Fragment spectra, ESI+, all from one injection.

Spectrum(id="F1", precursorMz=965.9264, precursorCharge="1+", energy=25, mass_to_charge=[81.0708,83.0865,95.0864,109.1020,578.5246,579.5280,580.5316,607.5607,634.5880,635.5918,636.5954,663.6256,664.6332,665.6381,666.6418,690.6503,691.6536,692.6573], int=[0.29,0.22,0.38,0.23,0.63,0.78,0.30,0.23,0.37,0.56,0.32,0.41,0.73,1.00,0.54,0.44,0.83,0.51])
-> The ion is C60H121N2O6+. This ion alone may not settle the call. (p = 0.97). RT 18.0 min.
Annotated peaks: 81.0708: C6H9+ | 83.0865: C6H11+ | 95.0864: C7H11+ | 109.1020: C8H13+ | 636.5954: C40H78NO4+

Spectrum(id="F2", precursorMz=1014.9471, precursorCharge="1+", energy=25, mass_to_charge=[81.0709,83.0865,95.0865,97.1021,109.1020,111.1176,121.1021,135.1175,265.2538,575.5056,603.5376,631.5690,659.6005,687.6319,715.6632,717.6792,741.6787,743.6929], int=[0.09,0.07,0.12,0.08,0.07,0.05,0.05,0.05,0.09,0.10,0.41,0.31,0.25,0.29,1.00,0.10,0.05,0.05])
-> [M+NH4]+ of TG 62:3, C65H120O6 (rule-based lipid annotation). RT 17.9 min.
Annotated peaks: 81.0709: C6H9+ | 83.0865: C6H11+ | 95.0865: C7H11+ | 97.1021: C7H13+ | 109.1020: C8H13+ | 111.1176: C8H15+ | 121.1021: C9H13+ | 135.1175: C10H15+ | 265.2538: C18H33O+ | 603.5376: C39H71O4+ | 631.5690: C41H75O4+ | 659.6005: C43H79O4+ | 687.6319: C45H83O4+ | 715.6632: C47H87O4+ | 717.6792: C47H89O4+

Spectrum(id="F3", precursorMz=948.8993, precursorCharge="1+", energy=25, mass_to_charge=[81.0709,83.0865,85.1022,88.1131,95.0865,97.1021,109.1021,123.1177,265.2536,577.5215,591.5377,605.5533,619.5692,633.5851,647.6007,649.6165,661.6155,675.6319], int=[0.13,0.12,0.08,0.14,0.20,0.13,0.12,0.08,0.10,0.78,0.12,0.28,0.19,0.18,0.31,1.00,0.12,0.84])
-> The ion is C60H118NO6+. Class: Glycerolipids. (p = 0.99). RT 17.9 min.
Annotated peaks: 81.0709: C6H9+ | 83.0865: C6H11+ | 85.1022: C6H13+ | 95.0865: C7H11+ | 97.1021: C7H13+ | 109.1021: C8H13+ | 123.1177: C9H15+ | 577.5215: C37H69O4+ | 591.5377: C38H71O4+ | 605.5533: C39H73O4+ | 619.5692: C40H75O4+ | 633.5851: C41H77O4+ | 647.6007: C42H79O4+ | 649.6165: C42H81O4+ | 675.6319: C44H83O4+

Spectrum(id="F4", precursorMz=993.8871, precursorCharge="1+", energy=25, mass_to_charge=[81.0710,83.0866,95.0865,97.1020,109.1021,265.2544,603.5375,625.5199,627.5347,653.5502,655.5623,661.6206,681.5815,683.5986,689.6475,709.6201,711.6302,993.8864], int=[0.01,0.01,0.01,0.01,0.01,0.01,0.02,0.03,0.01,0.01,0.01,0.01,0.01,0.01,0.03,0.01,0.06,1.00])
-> Best ion formula, uncertain: C63H118NaO6+. RT 17.9 min.
Annotated peaks: 81.0710: C6H9+ | 83.0866: C6H11+ | 95.0865: C7H11+ | 97.1020: C7H13+ | 109.1021: C8H13+ | 265.2544: C18H33O+ | 625.5199: C39H70NaO4+ | 661.6206: C43H81O4+ | 683.5986: C43H80NaO4+ | 711.6302: C45H84NaO4+ | 993.8864: C63H118NaO6+ precursor

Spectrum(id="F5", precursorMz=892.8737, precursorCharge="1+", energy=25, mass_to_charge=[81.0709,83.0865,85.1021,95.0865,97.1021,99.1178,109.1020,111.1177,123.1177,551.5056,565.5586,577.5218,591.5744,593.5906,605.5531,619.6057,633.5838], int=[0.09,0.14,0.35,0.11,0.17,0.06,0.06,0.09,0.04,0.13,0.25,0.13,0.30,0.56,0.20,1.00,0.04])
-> Tentative: TG O-54:1 (C57H110O5, [M+NH4]+). Only the total of carbons and double bonds is known. RT 17.9 min.
Annotated peaks: 83.0865: C6H11+ | 85.1021: C6H13+ | 95.0865: C7H11+ | 97.1021: C7H13+ | 99.1178: C7H15+ | 109.1020: C8H13+ | 111.1177: C8H15+ | 593.5906: C39H77O3+ | 619.6057: C41H79O3+

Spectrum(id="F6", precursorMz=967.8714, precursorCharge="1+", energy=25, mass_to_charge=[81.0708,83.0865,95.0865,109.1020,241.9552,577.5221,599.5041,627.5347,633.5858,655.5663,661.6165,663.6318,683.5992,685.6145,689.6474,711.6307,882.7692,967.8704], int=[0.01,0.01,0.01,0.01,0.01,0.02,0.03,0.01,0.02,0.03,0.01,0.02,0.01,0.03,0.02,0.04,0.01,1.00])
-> Best ion formula, uncertain: C61H116NaO6+. RT 18.0 min.
Annotated peaks: 81.0708: C6H9+ | 83.0865: C6H11+ | 95.0865: C7H11+ | 109.1020: C8H13+ | 599.5041: C37H68NaO4+ | 683.5992: C43H80NaO4+ | 685.6145: C43H82NaO4+ | 711.6307: C45H84NaO4+ | 882.7692: C55H103NaO6+• | 967.8704: C61H116NaO6+ precursor

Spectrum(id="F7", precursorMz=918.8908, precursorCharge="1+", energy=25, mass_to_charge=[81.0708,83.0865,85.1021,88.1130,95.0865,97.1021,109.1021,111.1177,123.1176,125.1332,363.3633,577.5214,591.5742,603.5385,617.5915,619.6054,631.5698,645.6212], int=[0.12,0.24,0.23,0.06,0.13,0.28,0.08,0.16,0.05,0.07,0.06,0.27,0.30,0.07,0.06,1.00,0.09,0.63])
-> The ion is C59H116NO5+. Class: Glycerolipids. (p = 0.94). RT 17.9 min.
Annotated peaks: 81.0708: C6H9+ | 83.0865: C6H11+ | 85.1021: C6H13+ | 95.0865: C7H11+ | 97.1021: C7H13+ | 109.1021: C8H13+ | 111.1177: C8H15+ | 123.1176: C9H15+ | 125.1332: C9H17+ | 591.5742: C39H75O3+ | 617.5915: C41H77O3+ | 619.6054: C41H79O3+ | 645.6212: C43H81O3+

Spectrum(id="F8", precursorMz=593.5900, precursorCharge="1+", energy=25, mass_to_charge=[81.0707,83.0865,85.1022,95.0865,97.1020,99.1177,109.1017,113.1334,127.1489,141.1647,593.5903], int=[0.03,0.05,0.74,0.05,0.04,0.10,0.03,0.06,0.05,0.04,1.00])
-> Level 4: C39H77O3+. May be an in-source fragment of F5. RT 17.9 min.
Annotated peaks: 81.0707: C6H9+ | 83.0865: C6H11+ | 85.1022: C6H13+ | 95.0865: C7H11+ | 97.1020: C7H13+ | 99.1177: C7H15+ | 109.1017: C8H13+ | 113.1334: C8H17+ | 127.1489: C9H19+ | 141.1647: C10H21+ | 593.5903: C39H77O3+ precursor

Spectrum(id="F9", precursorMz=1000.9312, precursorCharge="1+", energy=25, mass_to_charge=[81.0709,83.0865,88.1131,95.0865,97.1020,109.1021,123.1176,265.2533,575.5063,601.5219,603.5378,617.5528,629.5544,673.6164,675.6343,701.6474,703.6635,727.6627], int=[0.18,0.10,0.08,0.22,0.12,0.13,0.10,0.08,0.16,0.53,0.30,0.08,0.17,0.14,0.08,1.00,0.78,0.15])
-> Level 3: TG 61:3 | C64H118O6 | [M+NH4]+. Sum composition; the individual chains are not resolved. RT 17.9 min.
Annotated peaks: 81.0709: C6H9+ | 83.0865: C6H11+ | 88.1131: C5H14N+ | 95.0865: C7H11+ | 97.1020: C7H13+ | 109.1021: C8H13+ | 123.1176: C9H15+ | 575.5063: C37H67O4+ | 601.5219: C39H69O4+ | 603.5378: C39H71O4+ | 629.5544: C41H73O4+ | 673.6164: C44H81O4+ | 675.6343: C44H83O4+ | 701.6474: C46H85O4+ | 703.6635: C46H87O4+

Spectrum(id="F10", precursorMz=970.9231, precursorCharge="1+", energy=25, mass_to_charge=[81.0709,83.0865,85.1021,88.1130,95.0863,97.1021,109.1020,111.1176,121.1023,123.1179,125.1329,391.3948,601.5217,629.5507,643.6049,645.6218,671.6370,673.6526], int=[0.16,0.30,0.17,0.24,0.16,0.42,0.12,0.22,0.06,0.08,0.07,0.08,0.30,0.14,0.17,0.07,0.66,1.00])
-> Best ion formula, uncertain: C63H120NO5+. This ion alone may not settle the call. (p = 0.65). RT 17.9 min.
Annotated peaks: 81.0709: C6H9+ | 83.0865: C6H11+ | 85.1021: C6H13+ | 88.1130: C5H14N+ | 95.0863: C7H11+ | 97.1021: C7H13+ | 109.1020: C8H13+ | 111.1176: C8H15+ | 121.1023: C9H13+ | 123.1179: C9H15+ | 125.1329: C9H17+ | 601.5217: C39H69O4+ | 645.6218: C43H81O3+ | 671.6370: C45H83O3+ | 673.6526: C45H85O3+

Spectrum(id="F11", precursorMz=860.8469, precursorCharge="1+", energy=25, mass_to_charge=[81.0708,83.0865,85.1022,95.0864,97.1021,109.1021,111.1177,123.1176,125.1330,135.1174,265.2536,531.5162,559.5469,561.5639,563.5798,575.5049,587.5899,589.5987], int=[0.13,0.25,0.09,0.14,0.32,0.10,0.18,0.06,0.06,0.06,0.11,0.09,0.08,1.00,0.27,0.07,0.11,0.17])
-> Ion C56H110NO4+; neutral C56H106O4, RDBE 4; structure open. RT 17.9 min.
Annotated peaks: 81.0708: C6H9+ | 83.0865: C6H11+ | 85.1022: C6H13+ | 95.0864: C7H11+ | 97.1021: C7H13+ | 109.1021: C8H13+ | 111.1177: C8H15+ | 123.1176: C9H15+ | 125.1330: C9H17+ | 135.1174: C10H15+ | 531.5162: C36H67O2+ | 561.5639: C38H73O2+ | 563.5798: C38H75O2+ | 589.5987: C40H77O2+

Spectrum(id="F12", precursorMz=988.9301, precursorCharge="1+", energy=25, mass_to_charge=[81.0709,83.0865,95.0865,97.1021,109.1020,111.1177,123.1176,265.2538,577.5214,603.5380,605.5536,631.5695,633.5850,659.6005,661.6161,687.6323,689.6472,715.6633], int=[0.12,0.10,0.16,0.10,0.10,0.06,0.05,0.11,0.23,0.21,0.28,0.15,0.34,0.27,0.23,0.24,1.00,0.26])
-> Level 3: TG 60:2 | C63H118O6 | [M+NH4]+. RT 17.9 min.
Annotated peaks: 81.0709: C6H9+ | 83.0865: C6H11+ | 95.0865: C7H11+ | 97.1021: C7H13+ | 109.1020: C8H13+ | 111.1177: C8H15+ | 123.1176: C9H15+ | 265.2538: C18H33O+ | 603.5380: C39H71O4+ | 605.5536: C39H73O4+ | 631.5695: C41H75O4+ | 633.5850: C41H77O4+ | 659.6005: C43H79O4+ | 661.6161: C43H81O4+ | 687.6323: C45H83O4+ | 689.6472: C45H85O4+ | 715.6633: C47H87O4+

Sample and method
Instrument: Thermo Q Exactive Plus Orbitrap
Method: positive mode, reversed phase C18
Run type: pooled QC
This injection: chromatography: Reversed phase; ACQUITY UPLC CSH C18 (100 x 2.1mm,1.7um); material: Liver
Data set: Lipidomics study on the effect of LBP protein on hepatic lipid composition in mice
